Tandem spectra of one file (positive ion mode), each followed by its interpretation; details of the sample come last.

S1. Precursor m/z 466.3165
strong (>30%): 76.040 [C2H6NO2+] 209.133 [C16H17+] 319.242 [C24H31+] 337.253 [C24H33O+] 412.285 [C26H38NO3+]
medium (5-30%): 81.070 [C6H9+] 158.081 [C7H12NO3+ (*C(C)CCC(=O)NCC(=O)O)] 159.117 [C12H15+] 199.148 [C15H19+] 211.148 [C16H19+] 213.164 [C16H21+] 227.144 [C16H19O+] 413.288 430.296 [C26H40NO4+]
Assignment: glycocholic acid, C26H43NO6, [M+H]+, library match (level 2). SMILES CC(CCC(=O)NCC(=O)O)C1CCC2C3C(O)CC4CC(O)CCC4(C)C3CC(O)C12C. RT 200 s.

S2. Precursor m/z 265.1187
strong (>30%): 130.050 [C5H8NO3+ (*C(CCC(N)=O)C(=O)O)]
medium (5-30%): 84.045 [C4H6NO+] 91.054 [C7H7+ benzyl/tropylium] 129.066 [C5H9N2O2+] 136.076 [C8H10NO+ (*NC(=O)Cc1ccccc1)] 147.077 [C5H11N2O3+ (*NC(CCC(N)=O)C(=O)O)]
weak (<5%): 57.034 83.061 [C4H7N2+] 101.071 [C4H9N2O+] 102.055 [C4H8NO2+] 131.054 135.081 151.076 247.169
Assignment: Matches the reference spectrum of Phenylacetylglutamine. Formula C13H16N2O4, ion [M+H]+, structure NC(=O)CCC(NC(=O)Cc1ccccc1)C(=O)O. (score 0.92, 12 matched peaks). RT 213 s.

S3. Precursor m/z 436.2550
strong (>30%): 141.018 [C6H5O4+] 189.164 [C14H21+] 207.175 [C14H23O+]
medium (5-30%): 69.070 [C5H9+] 81.070 [C6H9+] 83.086 [C6H11+] 95.086 [C7H11+] 97.101 [C7H13+] 109.101 [C8H13+] 119.086 [C9H11+] 123.117 [C9H15+] 133.101 [C10H13+] 147.117 [C11H15+] 225.185 [C14H25O2+]
Assignment: Likely formula C20H34O9 ([M+NH4]+, ion C20H38NO9+). (p = 0.95). RT 224 s.

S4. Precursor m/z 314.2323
strong (>30%): 85.029 [C4H5O2+] 314.232 [precursor]
medium (5-30%): 60.081 [C3H10N+] 153.128 [C10H17O+] 255.159 [C14H23O4+]
weak (<5%): 69.070 73.029 83.086 86.032 99.044 135.117 [C10H15+] 144.102 157.050 171.138
Assignment: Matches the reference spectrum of CAR 10:1: C17H32NO4, ion [M]+. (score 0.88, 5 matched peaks). RT 227 s.

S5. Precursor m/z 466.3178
strong (>30%): 76.040 [C2H6NO2+] 158.082 [C7H12NO3+ (*C(C)CCC(=O)NCC(=O)O)] 159.117 [C12H15+] 209.133 [C16H17+] 227.144 [C16H19O+] 319.242 [C24H31+] 337.253 [C24H33O+] 412.285 [C26H38NO3+] 430.296 [C26H40NO4+]
medium (5-30%): 147.117 [C11H15+] 199.148 [C15H19+] 211.149 [C16H19+] 213.164 [C16H21+] 225.164 [C17H21+]
Assignment: C26H43NO6, seen as [M+H]+. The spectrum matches glycocholic acid, CC(CCC(=O)NCC(=O)O)C1CCC2C3C(O)CC4CC(O)CCC4(C)C3CC(O)C12C (MSI level 2). RT 228 s.

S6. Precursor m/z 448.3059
strong (>30%): 76.040 [C2H6NO2+] 95.086 [C7H11+] 109.101 [C8H13+] 159.117 [C12H15+] 177.128 [C12H17O+] 181.086 [C10H13O3+] 209.133 [C16H17+] 219.139 [C14H19O2+] 237.149 [C14H21O3+] 237.185 [C15H25O2+] 319.242 [C24H31+] 337.253 [C24H33O+] 412.286 [C26H38NO3+] 430.296 [C26H40NO4+]
Assignment: Ion formula C26H42NO5+; adduct and structure open. (p = 1.00). RT 208 s.

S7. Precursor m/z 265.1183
strong (>30%): 130.050 [C5H8NO3+ (*C(CCC(N)=O)C(=O)O)]
medium (5-30%): 84.045 [C4H6NO+] 91.054 [C7H7+ benzyl/tropylium] 129.066 [C5H9N2O2+] 136.076 [C8H10NO+ (*NC(=O)Cc1ccccc1)] 147.077 [C5H11N2O3+ (*NC(CCC(N)=O)C(=O)O)]
weak (<5%): 81.070 83.061 [C4H7N2+] 101.071 [C4H9N2O+] 102.055 [C4H8NO2+] 131.054 151.076 151.112 247.170
Assignment: [M+H]+, C13H16N2O4, NC(=O)CCC(NC(=O)Cc1ccccc1)C(=O)O, Phenylacetylglutamine [level 2]. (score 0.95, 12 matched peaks). RT 235 s.

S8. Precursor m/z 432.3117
strong (>30%): 76.040 [C2H6NO2+] 135.117 [C10H15+] 145.101 [C11H13+] 147.117 [C11H15+] 159.117 [C12H15+] 161.133 [C12H17+] 255.211 [C19H27+] 256.214 321.258 [C24H33+] 339.269 [C24H35O+] 414.301 [C26H40NO3+]
medium (5-30%): 81.070 [C6H9+] 107.086 [C8H11+] 133.101 [C10H13+]
Assignment: Ion formula C26H42NO4+; adduct and structure open. (p = 1.00). RT 235 s.

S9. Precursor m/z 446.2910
strong (>30%): 76.040 [C2H6NO2+] 145.101 [C11H13+] 307.242 [C23H31+] 335.237 [C24H31O+] 353.248 [C24H33O2+] 371.259 [C24H35O3+] 428.281 [C26H38NO4+] 446.291 [precursor]
medium (5-30%): 97.065 159.117 [C12H15+] 209.118 210.121 317.226 [C24H29+] 410.270 [C26H36NO3+]
Assignment: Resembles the [M+H-H2O]+ spectrum of glycohyocholic acid (CC(CCC(=O)NCC(=O)O)C1CCC2C3C(O)C(O)C4CC(O)CCC4(C)C3CCC12C, m/z 448.3057); the precursor differs by -H2. Ion formula C26H40NO5+. The link is tentative. RT 239 s.

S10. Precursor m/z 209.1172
strong (>30%): 167.071 [C9H11O3+]
medium (5-30%): 84.960 93.070 [C7H9+] 95.049 [C6H7O+] 107.049 [C7H7O+] 107.086 [C8H11+] 121.101 [C9H13+] 131.086 [C10H11+] 145.101 [C11H13+] 149.096 [C10H13O+] 163.112 [C11H15O+] 173.096 [C12H13O+] 191.107 [C12H15O2+] 209.118 [precursor]
Assignment: Ion formula C12H17O3+; adduct and structure open. (p = 1.00). RT 209 s.

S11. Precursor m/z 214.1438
strong (>30%): 90.055 [C3H8NO2+] 97.101 [C7H13+] 182.084 191.089
medium (5-30%): 55.055 [C4H7+] 67.055 [C5H7+] 69.070 [C5H9+] 76.040 [C2H6NO2+] 81.070 [C6H9+] 83.086 [C6H11+] 125.096 [C8H13O+] 170.084 173.078 214.144 [precursor]
Assignment: Ion formula C11H20NO3+; adduct and structure open. Class: Carboxylic acids and derivatives. (p = 1.00). RT 208 s.

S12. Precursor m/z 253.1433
strong (>30%): 81.070 [C6H9+] 91.054 [C7H7+] 111.044 [C6H7O2+] 121.065 [C8H9O+] 129.055 [C6H9O3+] 135.081 [C9H11O+] 137.060 [C8H9O2+] 147.117 [C11H15+] 171.117 [C13H15+] 175.112 [C12H15O+] 189.128 [C13H17O+] 193.122 [C12H17O2+] 217.123 [C14H17O2+] 235.133 [C14H19O3+]
Assignment: Ion formula C14H21O4+; adduct and structure open. (p = 1.00). RT 201 s.

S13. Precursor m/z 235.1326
strong (>30%): 81.070 [C6H9+] 121.065 [C8H9O+] 127.076 [C7H11O2+] 157.102 [C12H13+] 171.117 [C13H15+] 175.112 [C12H15O+] 175.124 189.128 [C13H17O+] 199.112 [C14H15O+] 217.123 [C14H17O2+] 235.132 [precursor]
medium (5-30%): 97.065 [C6H9O+] 109.065 [C7H9O+] 133.101 [C10H13+]
Assignment: Ion formula C14H19O3+; adduct and structure open. May be an in-source fragment. (p = 1.00). RT 238 s.

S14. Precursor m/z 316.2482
strong (>30%): 85.029 [C4H5O2+] 99.044 [C5H7O2+] 316.249 [precursor]
medium (5-30%): 257.175 [C14H25O4+]
weak (<5%): 60.081 [C3H10N+] 71.086 81.070 95.086 100.048 109.101 121.101 210.128 223.170 299.236
Assignment: Ion formula C17H34NO4+; adduct and structure open. (p = 1.00). RT 242 s.

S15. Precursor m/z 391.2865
strong (>30%): 145.101 [C11H13+] 149.024 [C8H5O3+] 309.257 [C23H33+] 355.264 [C24H35O2+]
medium (5-30%): 57.070 [C4H9+] 71.086 [C5H11+] 81.070 [C6H9+] 95.086 [C7H11+] 107.086 [C8H11+] 149.133 [C11H17+] 167.034 [C8H7O4+] 215.180 [C16H23+] 337.253 [C24H33O+] 373.275 [C24H37O3+]
Assignment: Ion formula C24H39O4+; adduct and structure open. Class: Steroids and steroid derivatives. (p = 1.00). RT 241 s.

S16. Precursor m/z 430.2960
strong (>30%): 76.040 [C2H6NO2+] 145.101 [C11H13+] 147.117 [C11H15+] 159.117 [C12H15+] 161.133 [C12H17+] 199.148 [C15H19+] 213.164 [C16H21+] 215.180 [C16H23+] 309.257 [C23H33+] 319.242 [C24H31+] 337.253 [C24H33O+] 355.264 [C24H35O2+] 412.285 [C26H38NO3+] 430.293 [precursor]
Assignment: Ion formula C26H40NO4+; adduct and structure open. (p = 0.99). RT 214 s.

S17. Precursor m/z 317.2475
strong (>30%): 149.133 [C11H17+] 317.247 [precursor]
medium (5-30%): 81.070 [C6H9+] 93.070 [C7H9+] 95.086 [C7H11+] 107.086 [C8H11+] 109.101 [C8H13+] 121.101 [C9H13+] 135.117 [C10H15+] 159.117 [C12H15+] 163.148 [C12H19+] 255.211 [C19H27+] 281.226 [C21H29+] 299.237 [C21H31O+]
Assignment: Ion formula C21H33O2+; adduct and structure open. (p = 1.00). RT 208 s.

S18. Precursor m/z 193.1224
strong (>30%): 91.054 [C7H7+] 105.070 [C8H9+] 119.086 [C9H11+] 133.101 [C10H13+] 147.117 [C11H15+] 175.112 [C12H15O+] 193.122 [precursor]
medium (5-30%): 79.055 [C6H7+] 93.070 [C7H9+] 119.049 [C8H7O+] 133.065 [C9H9O+] 146.060 157.102 [C12H13+] 162.055
Assignment: Ion formula C12H17O2+; adduct and structure open. May be an in-source fragment. (p = 1.00). RT 221 s.

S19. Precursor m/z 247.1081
strong (>30%): 84.045 [C4H6NO+] 91.054 [C7H7+ benzyl/tropylium] 129.066 [C5H9N2O2+ (*NC1CCC(=O)NC1=O)] 136.076 [C8H10NO+ (*NC(=O)Cc1ccccc1)]
medium (5-30%): 124.087 130.050
weak (<5%): 56.050 [C3H6N+] 83.061 [C4H7N2+] 92.058 102.055 130.064 133.101 187.148 247.109 [precursor]
Assignment: Putatively Antineoplaston A10 (C13H14N2O3, [M+H]+): O=C1CCC(NC(=O)Cc2ccccc2)C(=O)N1. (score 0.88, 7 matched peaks). RT 233 s.

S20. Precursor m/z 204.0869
strong (>30%): 126.055 [C6H8NO2+] 138.055 [C7H8NO2+]
medium (5-30%): 84.045 [C4H6NO+] 86.097 [C5H12N+] 96.045 [C5H6NO+] 98.060 [C5H8NO+] 144.066 [C6H10NO3+] 147.081 168.066 [C8H10NO3+] 186.076 [C8H12NO4+]
weak (<5%): 107.086 145.101 147.117 158.118
Assignment: Ion formula C8H14NO5+; adduct and structure open. Class: Organooxygen compounds. (p = 1.00). RT 205 s.

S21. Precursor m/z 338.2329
strong (>30%): 85.029 [C4H5O2+] 338.233 [precursor]
medium (5-30%): 60.081 [C3H10N+] 79.055 [C6H7+] 93.070 [C7H9+] 107.086 [C8H11+] 133.101 [C10H13+] 135.117 [C10H15+] 149.133 [C11H17+] 157.050 [C7H9O4+] 159.117 [C12H15+] 177.128 [C12H17O+] 232.170 [C15H22NO+] 279.159 [C16H23O4+]
Assignment: Level 3: CAR 12:3 | C19H31NO4 | [M+H]+. RT 234 s.

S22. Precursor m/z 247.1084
strong (>30%): 84.045 [C4H6NO+] 91.054 [C7H7+ benzyl/tropylium] 129.066 [C5H9N2O2+ (*NC1CCC(=O)NC1=O)]
medium (5-30%): 56.050 [C3H6N+] 124.087 130.050 136.076 [C8H10NO+ (*NC(=O)Cc1ccccc1)]
weak (<5%): 83.061 [C4H7N2+] 92.058 95.086 101.071 [C4H9N2O+] 102.055 187.149 247.108 [precursor]
Assignment: C13H14N2O3, seen as [M+H]+. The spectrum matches Antineoplaston A10, C(=O)(Cc1ccccc1)NC1CCC(=O)NC1=O (MSI level 2). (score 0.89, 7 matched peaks). RT 243 s.

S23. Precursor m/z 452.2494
strong (>30%): 95.086 [C7H11+] 121.101 [C9H13+] 177.164 [C13H21+] 187.148 [C14H19+] 205.159 [C14H21O+] 223.170 [C14H23O2+] 241.180 [C14H25O3+]
medium (5-30%): 81.070 [C6H9+] 93.070 [C7H9+] 109.101 [C8H13+] 115.039 [C5H7O3+] 135.117 [C10H15+] 163.148 [C12H19+] 277.141
Assignment: Likely formula C20H34O10 ([M+NH4]+, ion C20H38NO10+). (p = 0.94). RT 203 s.

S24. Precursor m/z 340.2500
strong (>30%): 85.029 [C4H5O2+] 340.249 [precursor]
medium (5-30%): 60.081 [C3H10N+] 81.070 [C6H9+] 95.086 [C7H11+] 135.117 [C10H15+] 137.133 [C10H17+] 161.133 [C12H17+] 179.143 [C12H19O+] 281.175 [C16H25O4+]
weak (<5%): 107.086 119.086 133.101 281.139
Assignment: CAR 12:2, C19H33NO4, [M+H]+; acylcarnitine by its class-specific fragments. RT 238 s.

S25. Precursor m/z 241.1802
strong (>30%): 85.029 [C4H5O2+] 121.101 [C9H13+]
medium (5-30%): 69.070 [C5H9+] 81.070 [C6H9+] 93.070 [C7H9+] 95.086 [C7H11+] 107.086 [C8H11+] 109.101 [C8H13+] 135.117 [C10H15+] 163.149 [C12H19+] 177.164 [C13H21+] 187.149 [C14H19+] 205.159 [C14H21O+] 223.170 [C14H23O2+]
Assignment: Ion formula C14H25O3+; adduct and structure open. (p = 1.00). RT 204 s.

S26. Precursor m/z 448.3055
strong (>30%): 81.070 [C6H9+] 95.086 [C7H11+] 109.101 [C8H13+] 121.101 [C9H13+] 145.101 [C11H13+] 195.102 [C11H15O3+] 237.185 [C15H25O2+] 309.257 [C23H33+] 337.253 [C24H33O+] 355.264 [C24H35O2+] 448.306 [precursor]
medium (5-30%): 107.086 [C8H11+] 149.133 [C11H17+] 430.295 [C26H40NO4+]
Assignment: Ion formula C26H42NO5+; adduct and structure open. (p = 1.00). RT 219 s.

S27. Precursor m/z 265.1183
strong (>30%): 130.050 [C5H8NO3+ (*C(CCC(N)=O)C(=O)O)]
medium (5-30%): 84.045 [C4H6NO+] 91.054 [C7H7+ benzyl/tropylium] 129.066 [C5H9N2O2+] 136.076 [C8H10NO+ (*NC(=O)Cc1ccccc1)] 147.077 [C5H11N2O3+ (*NC(CCC(N)=O)C(=O)O)] 151.076
weak (<5%): 83.061 [C4H7N2+] 101.071 [C4H9N2O+] 115.039 149.096 205.123 209.117 247.169
Assignment: Neutral formula C13H16N2O4 ([M+H]+); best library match Phenylacetylglutamine, SMILES NC(=O)CCC(NC(=O)Cc1ccccc1)C(=O)O. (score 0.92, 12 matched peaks). RT 224 s.

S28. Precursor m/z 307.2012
strong (>30%): 122.097 [C8H12N+] 182.118 [C10H16NO2+]
medium (5-30%): 126.091 [C7H12NO+] 164.107 [C10H14NO+] 247.181 [C15H23N2O+] 307.201 [precursor]
weak (<5%): 55.055 83.086 [C6H11+] 123.100 183.121 248.184 289.191
Assignment: Best ion formula, uncertain: C17H27N2O3+. (p = 0.51). RT 209 s.

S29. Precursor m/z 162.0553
strong (>30%): 105.034 [C7H5O+] 162.055 [precursor]
medium (5-30%): 118.065 [C8H8N+] 134.060 [C8H8NO+] 144.045 [C9H6NO+]
weak (<5%): 79.055 91.054 105.070 106.037 117.070 119.086 122.060 135.081 139.982
Assignment: Ion formula C9H8NO2+; adduct and structure open. (p = 0.99). RT 241 s.

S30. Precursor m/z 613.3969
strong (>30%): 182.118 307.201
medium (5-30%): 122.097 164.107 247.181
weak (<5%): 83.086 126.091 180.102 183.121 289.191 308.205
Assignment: Not annotated. RT 210 s.

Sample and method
Species: Homo sapiens
Mass spectrometer: Q Exactive
Sample metadata: clinical group: healthy; method: C18 positive ESI, Q Exactive; material: urine; extract: methanol
Study: Amerindians UrbanizationGradient
